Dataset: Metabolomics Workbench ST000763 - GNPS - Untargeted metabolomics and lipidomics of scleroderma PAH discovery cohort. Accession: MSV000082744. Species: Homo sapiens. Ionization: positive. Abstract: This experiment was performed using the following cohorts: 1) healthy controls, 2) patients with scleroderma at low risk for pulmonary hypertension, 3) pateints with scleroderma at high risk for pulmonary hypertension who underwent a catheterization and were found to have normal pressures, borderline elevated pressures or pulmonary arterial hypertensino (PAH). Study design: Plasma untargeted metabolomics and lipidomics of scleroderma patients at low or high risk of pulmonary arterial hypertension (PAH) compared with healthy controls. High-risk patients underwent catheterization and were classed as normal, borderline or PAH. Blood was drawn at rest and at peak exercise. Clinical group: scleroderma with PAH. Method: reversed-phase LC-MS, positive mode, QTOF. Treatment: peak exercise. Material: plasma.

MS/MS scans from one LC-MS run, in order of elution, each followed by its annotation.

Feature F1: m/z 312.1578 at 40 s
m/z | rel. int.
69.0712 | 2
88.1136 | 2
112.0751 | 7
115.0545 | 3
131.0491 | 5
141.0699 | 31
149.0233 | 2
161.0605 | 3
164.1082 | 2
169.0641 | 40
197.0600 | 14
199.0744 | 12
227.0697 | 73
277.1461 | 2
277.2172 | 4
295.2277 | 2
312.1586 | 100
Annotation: Composition C19H22NO3+; not identified further. (p = 1.00).
Assigned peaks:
112.0751 = C6H10NO+
115.0545 = C9H7+ (C10H15NO3 lost)
131.0491 = C9H7O+ (C10H15NO2 lost)
141.0699 = C11H9+ (C8H13NO3 lost)
169.0641 = C12H9O+ (C7H13NO2 lost)
197.0600 = C13H9O2+ (C6H13NO lost)
199.0744 = C13H11O2+ (C6H11NO lost)
227.0697 = C14H11O3+ (C5H11N lost)
312.1586 = C19H22NO3+ (precursor)

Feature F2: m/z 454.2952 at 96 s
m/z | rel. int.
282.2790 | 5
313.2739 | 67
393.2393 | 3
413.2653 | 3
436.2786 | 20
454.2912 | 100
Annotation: C21H44NO7P, [M+H]+: LPE 16:0 or an isomer (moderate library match).
Assigned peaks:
282.2790 = C18H36NO+ (C3H9O6P lost)
313.2739 = C19H37O3+ (C2H8NO4P lost)
393.2393 = C19H38O6P+ (C2H7NO lost)
454.2912 = C21H45NO7P+ (precursor)

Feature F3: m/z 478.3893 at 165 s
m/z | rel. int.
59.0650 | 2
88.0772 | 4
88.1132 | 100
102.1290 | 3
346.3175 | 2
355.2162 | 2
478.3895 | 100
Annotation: Composition C29H52NO4+; not identified further. (p = 0.97).
Assigned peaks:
88.1132 = C5H14N+
478.3895 = C29H52NO4+ (precursor)

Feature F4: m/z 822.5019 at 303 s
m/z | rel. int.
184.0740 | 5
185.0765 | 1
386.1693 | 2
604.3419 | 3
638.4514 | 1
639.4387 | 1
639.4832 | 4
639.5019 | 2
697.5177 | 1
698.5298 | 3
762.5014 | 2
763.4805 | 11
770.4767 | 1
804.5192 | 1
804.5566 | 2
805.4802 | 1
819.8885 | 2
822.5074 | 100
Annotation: Level 3: PC 40:12 | C48H72NO8P | [M+H]+.
Assigned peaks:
184.0740 = C5H15NO4P+
604.3419 = C33H51NO7P+
697.5177 = C47H69O4+ (CH4NO4P lost)
770.4767 = C44H69NO8P+ (C4H4 lost)
805.4802 = C48H70O8P+ (NH3 lost)
822.5074 = C48H73NO8P+ (precursor)

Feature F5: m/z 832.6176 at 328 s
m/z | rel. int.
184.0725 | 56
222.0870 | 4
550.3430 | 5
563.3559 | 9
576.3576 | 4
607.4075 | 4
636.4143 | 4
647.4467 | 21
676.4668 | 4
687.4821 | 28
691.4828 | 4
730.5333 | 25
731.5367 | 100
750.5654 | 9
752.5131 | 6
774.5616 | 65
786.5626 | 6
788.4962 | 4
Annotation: Level 4: C49H87NO7P+.
Assigned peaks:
184.0725 = C5H15NO4P+
647.4467 = C38H64O6P+ (C11H23NO lost)
730.5333 = C47H73NO3P+ (C2H14O4 lost)
731.5367 = C44H76O6P+ (C5H11NO lost)
774.5616 = C46H79O7P+•

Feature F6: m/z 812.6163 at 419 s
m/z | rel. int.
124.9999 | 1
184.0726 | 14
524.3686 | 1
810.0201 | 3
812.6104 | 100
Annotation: Ion C46H87NO8P+, likely [M+H]+ of C46H86NO8P; structure open. (p = 0.95).
Assigned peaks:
124.9999 = C2H6O4P+
184.0726 = C5H15NO4P+
524.3686 = C26H55NO7P+
812.6104 = C46H87NO8P+ (precursor)

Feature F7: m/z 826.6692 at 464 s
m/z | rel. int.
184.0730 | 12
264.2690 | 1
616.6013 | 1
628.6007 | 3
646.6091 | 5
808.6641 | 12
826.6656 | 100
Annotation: [M+H]+ of PC O-40:3, C48H92NO7P (rule-based lipid annotation).
Assigned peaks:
184.0730 = C5H15NO4P+
264.2690 = C18H34N+
616.6013 = C41H78NO2+
628.6007 = C42H78NO2+ (C6H15O5P lost)
808.6641 = C48H91NO6P+ (H2O lost)
826.6656 = C48H93NO7P+ (precursor)

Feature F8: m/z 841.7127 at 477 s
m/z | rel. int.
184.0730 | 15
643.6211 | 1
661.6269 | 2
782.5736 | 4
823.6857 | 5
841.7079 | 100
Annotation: sphingomyelin; SM 44:2;O2; C49H97N2O6P; [M+H]+.
Assigned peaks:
184.0730 = C5H15NO4P+
823.6857 = C49H94NO6P+•
841.7079 = C49H98N2O6P+ (precursor)
